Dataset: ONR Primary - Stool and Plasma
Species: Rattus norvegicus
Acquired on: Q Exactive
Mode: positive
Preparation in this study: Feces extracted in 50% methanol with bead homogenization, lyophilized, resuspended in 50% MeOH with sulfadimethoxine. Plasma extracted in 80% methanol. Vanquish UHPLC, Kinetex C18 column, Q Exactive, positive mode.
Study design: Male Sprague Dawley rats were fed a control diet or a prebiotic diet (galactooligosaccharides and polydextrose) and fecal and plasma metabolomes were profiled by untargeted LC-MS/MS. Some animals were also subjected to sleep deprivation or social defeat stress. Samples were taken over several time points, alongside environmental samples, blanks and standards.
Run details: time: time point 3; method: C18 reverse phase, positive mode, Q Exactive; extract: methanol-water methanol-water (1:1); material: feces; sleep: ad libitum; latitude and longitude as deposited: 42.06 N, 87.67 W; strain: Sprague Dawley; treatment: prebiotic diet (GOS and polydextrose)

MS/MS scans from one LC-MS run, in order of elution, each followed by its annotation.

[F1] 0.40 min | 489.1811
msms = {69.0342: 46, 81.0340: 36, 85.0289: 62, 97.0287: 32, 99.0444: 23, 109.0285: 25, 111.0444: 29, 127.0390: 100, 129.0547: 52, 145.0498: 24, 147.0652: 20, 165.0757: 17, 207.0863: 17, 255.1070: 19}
Likely formula C18H32O15 ([M+H]+, ion C18H33O15+).
Peak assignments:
69.0342: C4H5O+
81.0340: C5H5O+
85.0289: C4H5O2+
97.0287: C5H5O2+
99.0444: C5H7O2+
109.0285: C6H5O2+
111.0444: C6H7O2+
127.0390: C6H7O3+
129.0547: C6H9O3+
145.0498: C6H9O4+
147.0652: C6H11O4+
165.0757: C6H13O5+
207.0863: C8H15O6+
255.1070: C9H19O8+

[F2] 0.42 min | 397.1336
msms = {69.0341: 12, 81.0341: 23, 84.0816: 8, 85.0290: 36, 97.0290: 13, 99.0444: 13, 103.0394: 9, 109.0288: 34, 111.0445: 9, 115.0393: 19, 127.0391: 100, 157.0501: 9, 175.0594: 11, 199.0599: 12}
Ion formula probably C15H25O12+.
Peak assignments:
69.0341: C4H5O+
81.0341: C5H5O+
85.0290: C4H5O2+
97.0290: C5H5O2+
99.0444: C5H7O2+
103.0394: C4H7O3+
109.0288: C6H5O2+
111.0445: C6H7O2+
115.0393: C5H7O3+
127.0391: C6H7O3+
157.0501: C7H9O4+
175.0594: C7H11O5+
199.0599: C9H11O5+

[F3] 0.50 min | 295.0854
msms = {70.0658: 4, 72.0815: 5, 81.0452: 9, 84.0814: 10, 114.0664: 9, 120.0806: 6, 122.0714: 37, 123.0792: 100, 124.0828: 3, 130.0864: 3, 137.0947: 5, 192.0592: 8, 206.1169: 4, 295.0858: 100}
Likely formula C12H14N4O3S ([M+H]+, ion C12H15N4O3S+).
Possible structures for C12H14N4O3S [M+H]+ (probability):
0.13 Cc1ncc(Cn2c(C)c(CC(=O)O)sc2=O)c(N)n1 (in silico)
0.87 something else
Peak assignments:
70.0658: C4H8N+
72.0815: C4H10N+
81.0452: C4H5N2+
84.0814: C5H10N+
114.0664: C4H8N3O+
120.0806: C8H10N+
122.0714: C6H8N3+
123.0792: C6H9N3+•
192.0592: C9H10N3S+
295.0858: C12H15N4O3S+ (precursor)

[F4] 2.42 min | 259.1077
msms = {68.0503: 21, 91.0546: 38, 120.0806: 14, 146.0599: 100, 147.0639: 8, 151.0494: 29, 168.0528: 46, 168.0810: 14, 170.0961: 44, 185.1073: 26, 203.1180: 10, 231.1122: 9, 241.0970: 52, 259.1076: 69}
Likely formula C14H14N2O3 ([M+H]+, ion C14H15N2O3+).
Peak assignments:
68.0503: C4H6N+
91.0546: C7H7+
120.0806: C8H10N+
146.0599: C9H8NO+
151.0494: C7H7N2O2+
168.0528: C7H8N2O3+•
168.0810: C12H10N+
170.0961: C12H12N+
185.1073: C12H13N2+
203.1180: C12H15N2O+
231.1122: C13H15N2O2+
241.0970: C14H13N2O2+
259.1076: C14H15N2O3+ (precursor)

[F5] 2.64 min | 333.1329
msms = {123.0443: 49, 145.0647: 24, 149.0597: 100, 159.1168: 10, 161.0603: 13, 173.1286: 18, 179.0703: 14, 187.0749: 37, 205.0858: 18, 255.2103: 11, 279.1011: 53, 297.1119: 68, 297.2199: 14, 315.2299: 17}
Composition C18H21O6+; not identified further.
Peak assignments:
123.0443: C7H7O2+
145.0647: C10H9O+
149.0597: C9H9O2+
159.1168: C12H15+
161.0603: C10H9O2+
179.0703: C10H11O3+
187.0749: C12H11O2+
205.0858: C12H13O3+
279.1011: C18H15O3+
297.1119: C18H17O4+

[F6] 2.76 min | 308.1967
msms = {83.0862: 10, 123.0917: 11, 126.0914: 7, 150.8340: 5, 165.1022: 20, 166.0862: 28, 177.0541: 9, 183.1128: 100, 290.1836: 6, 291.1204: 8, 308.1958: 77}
Ion formula probably C16H26N3O3+.
Peak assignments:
83.0862: C6H11+
123.0917: C7H11N2+
126.0914: C7H12NO+
165.1022: C9H13N2O+
166.0862: C9H12NO2+
177.0541: C10H9O3+
183.1128: C9H15N2O2+
308.1958: C16H26N3O3+ (precursor)

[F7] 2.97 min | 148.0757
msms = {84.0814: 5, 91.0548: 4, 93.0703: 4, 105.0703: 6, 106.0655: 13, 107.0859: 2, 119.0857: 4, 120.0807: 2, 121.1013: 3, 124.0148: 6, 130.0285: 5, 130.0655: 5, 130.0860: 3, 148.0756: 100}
Composition C9H10NO+; not identified further.
Possible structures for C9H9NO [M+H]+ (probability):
0.13 O=C1CCc2ccccc2N1
0.04 2,3-dihydro-1H-quinolin-4-one, O=C1CCNc2ccccc21
0.04 Indole-3-carbinol, OCc1c[nH]c2ccccc12
0.79 something else
Peak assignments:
91.0548: C7H7+
93.0703: C7H9+
105.0703: C8H9+
106.0655: C7H8N+
120.0807: C8H10N+
130.0655: C9H8N+
148.0756: C9H10NO+ (precursor)

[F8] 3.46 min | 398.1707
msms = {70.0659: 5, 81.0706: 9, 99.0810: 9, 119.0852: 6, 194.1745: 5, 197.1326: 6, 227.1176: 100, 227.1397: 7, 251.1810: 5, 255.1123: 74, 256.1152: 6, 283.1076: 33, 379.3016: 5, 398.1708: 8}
Likely formula C21H23N3O5 ([M+H]+, ion C21H24N3O5+). Class: Carboxylic acids and derivatives.
Peak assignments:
70.0659: C4H8N+
81.0706: C6H9+
99.0810: C6H11O+
119.0852: C9H11+
197.1326: C15H17+
227.1176: C14H15N2O+
227.1397: C11H19N2O3+
255.1123: C15H15N2O2+
283.1076: C16H15N2O3+
398.1708: C21H24N3O5+ (precursor)

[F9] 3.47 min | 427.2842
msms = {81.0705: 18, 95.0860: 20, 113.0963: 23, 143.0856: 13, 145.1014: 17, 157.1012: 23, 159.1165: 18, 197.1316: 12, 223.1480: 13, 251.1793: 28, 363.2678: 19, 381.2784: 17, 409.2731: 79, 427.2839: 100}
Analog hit: 3-alpha-7-beta-12-keto | CC(CCC(=O)O)C1CCC2C3C(O)CC4CC(O)CCC4(C)C3CC(=O)C12C | [M+H-2H2O]+ | delta +56.0262 | +C3H4O. That gives C27H39O4+. The formula is firmer than the structure.
Peak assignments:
95.0860: C7H11+
143.0856: C11H11+
145.1014: C11H13+
157.1012: C12H13+
159.1165: C12H15+
223.1480: C17H19+
251.1793: C19H23+
363.2678: C26H35O+
381.2784: C26H37O2+
409.2731: C27H37O3+
427.2839: C27H39O4+ (precursor)

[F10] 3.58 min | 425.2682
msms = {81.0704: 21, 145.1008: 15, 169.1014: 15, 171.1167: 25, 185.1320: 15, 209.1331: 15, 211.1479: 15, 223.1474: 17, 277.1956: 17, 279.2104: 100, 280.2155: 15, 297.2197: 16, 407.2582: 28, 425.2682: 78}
Composition C27H37O4+; not identified further. Class: Steroids and steroid derivatives.
Peak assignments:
81.0704: C6H9+
145.1008: C11H13+
169.1014: C13H13+
171.1167: C13H15+
185.1320: C14H17+
209.1331: C16H17+
211.1479: C16H19+
223.1474: C17H19+
277.1956: C21H25+
279.2104: C21H27+
407.2582: C27H35O3+
425.2682: C27H37O4+ (precursor)

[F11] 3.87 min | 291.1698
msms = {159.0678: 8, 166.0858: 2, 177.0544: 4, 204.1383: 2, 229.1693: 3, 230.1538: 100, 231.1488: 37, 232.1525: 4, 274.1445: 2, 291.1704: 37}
Ion formula probably C16H23N2O3+.
Peak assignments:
177.0544: C10H9O3+
230.1538: C15H20NO+
231.1488: C14H19N2O+
291.1704: C16H23N2O3+ (precursor)

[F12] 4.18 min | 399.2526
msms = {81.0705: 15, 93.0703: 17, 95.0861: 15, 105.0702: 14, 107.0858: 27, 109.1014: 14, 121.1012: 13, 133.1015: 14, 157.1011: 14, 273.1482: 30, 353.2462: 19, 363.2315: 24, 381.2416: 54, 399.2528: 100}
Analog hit: Iloprost | CC#CCC(C)C(O)C=CC1C(O)CC2CC(=CCCCC(=O)O)CC21 | [M+H-H2O]+ | delta +56.0262 | +C3H4O. That gives C25H35O4+. The scaffold is a hypothesis.
Peak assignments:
81.0705: C6H9+
93.0703: C7H9+
95.0861: C7H11+
105.0702: C8H9+
107.0858: C8H11+
109.1014: C8H13+
121.1012: C9H13+
133.1015: C10H13+
157.1011: C12H13+
273.1482: C17H21O3+
363.2315: C25H31O2+
381.2416: C25H33O3+
399.2528: C25H35O4+ (precursor)
